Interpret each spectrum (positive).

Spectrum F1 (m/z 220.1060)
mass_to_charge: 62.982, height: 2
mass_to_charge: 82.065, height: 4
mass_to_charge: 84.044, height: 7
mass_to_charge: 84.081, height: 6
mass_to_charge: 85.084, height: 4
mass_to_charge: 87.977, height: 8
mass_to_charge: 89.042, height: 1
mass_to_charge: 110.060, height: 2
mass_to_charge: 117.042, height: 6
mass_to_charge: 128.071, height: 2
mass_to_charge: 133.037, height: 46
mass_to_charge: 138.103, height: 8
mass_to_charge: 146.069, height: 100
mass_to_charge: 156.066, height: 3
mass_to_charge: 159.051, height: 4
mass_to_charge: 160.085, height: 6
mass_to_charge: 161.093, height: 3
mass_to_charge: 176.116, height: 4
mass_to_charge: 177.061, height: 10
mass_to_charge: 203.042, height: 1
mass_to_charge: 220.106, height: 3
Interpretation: Likely formula C9H15N3O2 ([M+Na]+, ion C9H15N3NaO2+). (p = 0.94). Eluted at 0.8 min.
Candidates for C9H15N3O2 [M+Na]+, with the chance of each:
- 35% Hercynine, C[N+](C)(C)C(Cc1cnc[nH]1)C(=O)[O-]
- 10% 2-[ethyl(methyl)amino]-3-(1H-imidazol-5-yl)propanoic acid, CCN(C)C(Cc1cnc[nH]1)C(=O)O
- 55% something else
Annotated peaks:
- 220.106: C9H15N3NaO2+ precursor
- 176.116: C8H15N3Na+ (CO2 lost)
- 160.085: C7H11N3Na+ (C2H4O2 lost)
- 146.069: C6H9N3Na+ (C3H6O2 lost)
- 138.103: C7H12N3+ (C2H3NaO2 lost)
- 133.037: C5H6N2NaO+ (C4H9NO lost)
- 117.042: C5H6N2Na+
- 84.081: C5H10N+
- 84.044: C4H6NO+
- 82.065: C5H8N+

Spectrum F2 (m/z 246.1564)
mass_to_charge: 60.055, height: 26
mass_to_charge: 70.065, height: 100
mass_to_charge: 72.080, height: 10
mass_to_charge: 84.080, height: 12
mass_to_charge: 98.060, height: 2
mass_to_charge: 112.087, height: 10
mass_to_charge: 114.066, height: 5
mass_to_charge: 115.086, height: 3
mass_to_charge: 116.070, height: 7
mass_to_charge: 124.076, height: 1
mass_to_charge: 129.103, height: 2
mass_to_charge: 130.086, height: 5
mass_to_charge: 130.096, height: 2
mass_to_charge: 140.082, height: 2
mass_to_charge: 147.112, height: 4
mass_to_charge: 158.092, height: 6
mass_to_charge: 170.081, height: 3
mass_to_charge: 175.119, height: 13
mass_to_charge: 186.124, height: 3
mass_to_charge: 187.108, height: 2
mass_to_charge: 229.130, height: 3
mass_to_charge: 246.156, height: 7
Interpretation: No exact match. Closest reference: 2-(2-amino-5-carbamimidamidopentanamido)-3-methylpentanoic acid, CCC(C)C(NC(=O)C(N)CCCN=C(N)N)C(=O)O ([M+H]+ 288.2030), shifted by -42.0470 (-C3H6). (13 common, 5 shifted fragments) That gives C9H19N5O3 ([M+H]+). The scaffold is a hypothesis. Eluted at 0.7 min.
Annotated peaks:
- 246.156: C9H20N5O3+ precursor
- 229.130: C9H17N4O3+ (NH3 lost)
- 187.108: C8H15N2O3+ (CH5N3 lost)
- 186.124: C8H16N3O2+ (CH4N2O lost)
- 175.119: C6H15N4O2+ (C3H5NO lost)
- 158.092: C6H12N3O2+ (C3H8N2O lost)
- 140.082: C6H10N3O+
- 129.103: C6H13N2O+
- 116.070: C5H10NO2+
- 115.086: C5H11N2O+
- 114.066: C4H8N3O+
- 112.087: C5H10N3+
- 98.060: C5H8NO+
- 84.080: C5H10N+
- 72.080: C4H10N+
- 70.065: C4H8N+

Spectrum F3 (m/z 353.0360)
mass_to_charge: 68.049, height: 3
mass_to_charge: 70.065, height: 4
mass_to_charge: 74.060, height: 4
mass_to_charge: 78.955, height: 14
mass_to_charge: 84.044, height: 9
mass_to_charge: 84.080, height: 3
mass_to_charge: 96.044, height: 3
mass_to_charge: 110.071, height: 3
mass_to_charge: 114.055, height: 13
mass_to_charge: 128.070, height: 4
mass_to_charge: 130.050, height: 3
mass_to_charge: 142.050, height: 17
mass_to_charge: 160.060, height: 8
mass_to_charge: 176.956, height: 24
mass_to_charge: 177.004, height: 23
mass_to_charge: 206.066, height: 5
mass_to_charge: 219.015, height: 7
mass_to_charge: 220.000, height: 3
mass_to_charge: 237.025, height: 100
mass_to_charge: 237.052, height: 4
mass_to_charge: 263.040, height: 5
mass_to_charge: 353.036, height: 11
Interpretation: Ion formula C10H15KN2NaO8+; adduct and structure open. Another ion of the same compound would help confirm this. (p = 0.97). Eluted at 0.8 min.
Annotated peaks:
- 353.036: C10H15KN2NaO8+ precursor
- 263.040: C8H13KN2NaO4+ (C2H2O4 lost)
- 237.025: C6H11KN2NaO4+
- 219.015: C6H9KN2NaO3+
- 177.004: C5H5O7+
- 160.060: C6H10NO4+
- 142.050: C6H8NO3+
- 114.055: C5H8NO2+
- 84.044: C4H6NO+
- 70.065: C4H8N+

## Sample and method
Sample origin: Amycolatopsis japonicum
MS platform: Orbitrap ID-X
Preparation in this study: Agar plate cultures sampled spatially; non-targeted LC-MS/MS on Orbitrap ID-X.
This injection: setting: agar plate
Dataset: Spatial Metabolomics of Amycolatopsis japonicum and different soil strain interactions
